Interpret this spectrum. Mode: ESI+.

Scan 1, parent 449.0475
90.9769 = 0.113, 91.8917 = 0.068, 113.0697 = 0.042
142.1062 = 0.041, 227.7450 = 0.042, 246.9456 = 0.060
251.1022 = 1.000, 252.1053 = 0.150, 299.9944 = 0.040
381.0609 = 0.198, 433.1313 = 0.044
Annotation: Unknown. Retention 297 s.

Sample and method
Organism: Homo sapiens
MS platform: Q Exactive
Run details: material: serum
Project: U19 T1000 Serum Untargeted Metabolomics
Repository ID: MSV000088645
